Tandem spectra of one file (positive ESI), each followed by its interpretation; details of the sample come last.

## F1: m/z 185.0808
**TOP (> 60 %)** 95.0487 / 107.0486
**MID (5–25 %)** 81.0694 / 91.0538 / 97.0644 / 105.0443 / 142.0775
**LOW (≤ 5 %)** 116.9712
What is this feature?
Ion C9H13O4+, likely [M+H]+ of C9H12O4; structure open. tR 10.8 min.
Ranked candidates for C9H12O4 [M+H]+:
2-(hydroxymethyl)-3,5-dimethoxyphenol, COc1cc(O)c(CO)c(OC)c1, p=5%
Luteoxepinone, COC1=CC(=O)OCC(C)=C1CO, p=4%
Genipic acid, O=C(O)CC1CCC2=C1C(O)OC2, p=3%
not listed, p=88%

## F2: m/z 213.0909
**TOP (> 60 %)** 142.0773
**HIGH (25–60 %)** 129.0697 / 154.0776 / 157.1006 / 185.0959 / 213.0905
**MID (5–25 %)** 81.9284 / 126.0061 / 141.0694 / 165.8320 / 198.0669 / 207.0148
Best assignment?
Ion formula C14H13O2+; adduct and structure open. tR 10.8 min.

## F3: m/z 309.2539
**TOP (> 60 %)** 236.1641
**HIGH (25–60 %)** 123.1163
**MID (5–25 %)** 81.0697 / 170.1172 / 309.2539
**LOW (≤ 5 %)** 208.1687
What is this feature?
Fragment formulas: 236.1641 C14H22NO2+, 123.1163 C9H15+. Ion C18H33N2O2+, likely [M+H]+ of C18H32N2O2; structure open. tR 10.8 min.

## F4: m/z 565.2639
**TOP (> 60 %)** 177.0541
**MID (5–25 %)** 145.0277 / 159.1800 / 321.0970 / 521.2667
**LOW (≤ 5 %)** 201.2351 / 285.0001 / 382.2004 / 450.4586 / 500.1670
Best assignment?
Peaks explained: 177.0541 C10H9O3+, 145.0277 C9H5O2+. Ion formula C29H41O11+; adduct and structure open. tR 10.8 min.

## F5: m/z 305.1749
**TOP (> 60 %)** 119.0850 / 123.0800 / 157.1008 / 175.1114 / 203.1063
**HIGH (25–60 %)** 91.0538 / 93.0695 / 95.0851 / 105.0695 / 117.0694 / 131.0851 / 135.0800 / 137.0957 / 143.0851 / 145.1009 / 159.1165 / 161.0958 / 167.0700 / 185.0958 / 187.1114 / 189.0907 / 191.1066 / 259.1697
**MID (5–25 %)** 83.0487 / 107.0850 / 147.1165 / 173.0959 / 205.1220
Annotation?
Ion formula C18H25O4+; adduct and structure open. tR 10.8 min.

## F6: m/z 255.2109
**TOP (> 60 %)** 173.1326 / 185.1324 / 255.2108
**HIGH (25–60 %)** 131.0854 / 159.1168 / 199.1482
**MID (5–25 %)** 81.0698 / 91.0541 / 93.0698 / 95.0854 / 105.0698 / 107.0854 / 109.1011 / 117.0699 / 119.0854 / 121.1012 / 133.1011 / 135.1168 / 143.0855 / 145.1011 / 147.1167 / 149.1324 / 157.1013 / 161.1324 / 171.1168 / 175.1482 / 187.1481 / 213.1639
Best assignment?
Fragments: 199.1482 C15H19+, 185.1324 C14H17+, 173.1326 C13H17+. Ion formula C19H27+; adduct and structure open. tR 10.8 min.

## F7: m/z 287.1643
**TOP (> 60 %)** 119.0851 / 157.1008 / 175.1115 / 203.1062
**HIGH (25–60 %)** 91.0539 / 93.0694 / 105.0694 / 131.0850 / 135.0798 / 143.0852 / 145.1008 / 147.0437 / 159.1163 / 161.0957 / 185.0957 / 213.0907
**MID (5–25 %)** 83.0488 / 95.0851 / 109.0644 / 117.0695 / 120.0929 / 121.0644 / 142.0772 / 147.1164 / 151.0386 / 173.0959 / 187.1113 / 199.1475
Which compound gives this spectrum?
Peaks explained: 203.1062 C13H15O2+, 175.1115 C12H15O+, 119.0851 C9H11+. Ion formula C18H23O3+; adduct and structure open. tR 10.8 min.

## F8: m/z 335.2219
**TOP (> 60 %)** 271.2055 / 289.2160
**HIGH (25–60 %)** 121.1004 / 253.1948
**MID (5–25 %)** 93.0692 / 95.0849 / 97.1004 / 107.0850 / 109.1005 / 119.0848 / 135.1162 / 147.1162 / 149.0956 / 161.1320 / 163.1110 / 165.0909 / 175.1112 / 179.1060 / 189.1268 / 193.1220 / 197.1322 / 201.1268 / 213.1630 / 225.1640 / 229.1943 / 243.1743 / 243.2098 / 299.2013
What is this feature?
Fragments: 289.2160 C19H29O2+, 271.2055 C19H27O+, 253.1948 C19H25+, 147.1162 C11H15+, 135.1162 C10H15+, 121.1004 C9H13+. Ion formula C20H31O4+; adduct and structure open. tR 10.9 min.

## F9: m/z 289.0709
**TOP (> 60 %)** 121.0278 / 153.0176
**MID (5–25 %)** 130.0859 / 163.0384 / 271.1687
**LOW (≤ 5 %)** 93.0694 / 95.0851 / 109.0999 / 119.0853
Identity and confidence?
Ion C15H13O6+, likely [M+H]+ of C15H12O6; structure open. tR 10.9 min.
Ranked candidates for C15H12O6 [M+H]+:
2,4,4',6-tetrahydroxydibenzoylmethane, O=C(CC(=O)c1c(O)cc(O)cc1O)c1ccc(O)cc1, p=26%
O=C1C=C(O)C2=C(O)CC(O)(c3ccc(O)cc3)OC2=C1, p=15%
not listed, p=59%

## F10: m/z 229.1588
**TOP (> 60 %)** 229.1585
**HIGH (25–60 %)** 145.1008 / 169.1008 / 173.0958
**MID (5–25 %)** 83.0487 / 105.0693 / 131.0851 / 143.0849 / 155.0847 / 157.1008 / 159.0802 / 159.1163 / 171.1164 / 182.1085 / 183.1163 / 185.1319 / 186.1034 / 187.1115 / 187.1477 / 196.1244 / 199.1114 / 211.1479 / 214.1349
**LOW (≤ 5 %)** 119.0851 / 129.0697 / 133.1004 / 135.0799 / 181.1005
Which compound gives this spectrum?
Peaks explained: 169.1008 C13H13+, 145.1008 C11H13+. Ion formula C16H21O+; adduct and structure open. tR 10.9 min.

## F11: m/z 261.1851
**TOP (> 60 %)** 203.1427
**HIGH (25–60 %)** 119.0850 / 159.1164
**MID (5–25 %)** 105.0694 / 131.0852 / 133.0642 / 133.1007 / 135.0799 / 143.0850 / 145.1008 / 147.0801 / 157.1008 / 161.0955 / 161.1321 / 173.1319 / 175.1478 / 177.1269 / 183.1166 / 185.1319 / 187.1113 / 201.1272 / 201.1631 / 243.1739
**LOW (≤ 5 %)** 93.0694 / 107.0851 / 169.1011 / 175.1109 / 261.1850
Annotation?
Ion formula C17H25O2+; adduct and structure open. tR 10.9 min.

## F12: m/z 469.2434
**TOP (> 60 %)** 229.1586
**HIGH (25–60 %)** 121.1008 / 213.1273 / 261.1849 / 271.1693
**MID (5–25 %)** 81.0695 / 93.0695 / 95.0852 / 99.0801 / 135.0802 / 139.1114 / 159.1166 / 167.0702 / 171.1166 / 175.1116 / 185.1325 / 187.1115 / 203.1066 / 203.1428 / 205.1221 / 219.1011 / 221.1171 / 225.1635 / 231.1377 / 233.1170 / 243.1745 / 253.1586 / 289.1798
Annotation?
Fragments: 271.1693 C18H23O2+, 261.1849 C17H25O2+, 229.1586 C16H21O+, 213.1273 C15H17O+, 159.1166 C12H15+, 121.1008 C9H13+. Ion formula C24H37O9+; adduct and structure open. tR 10.9 min.

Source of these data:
Organism: Sorghum bicolor
Instrument: Orbitrap Fusion
Strain: accession PI29
Material: root
Method: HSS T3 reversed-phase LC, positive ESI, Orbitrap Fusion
Project: Sorghum Root Metabolomics
Tags: Sorghum, root, plant
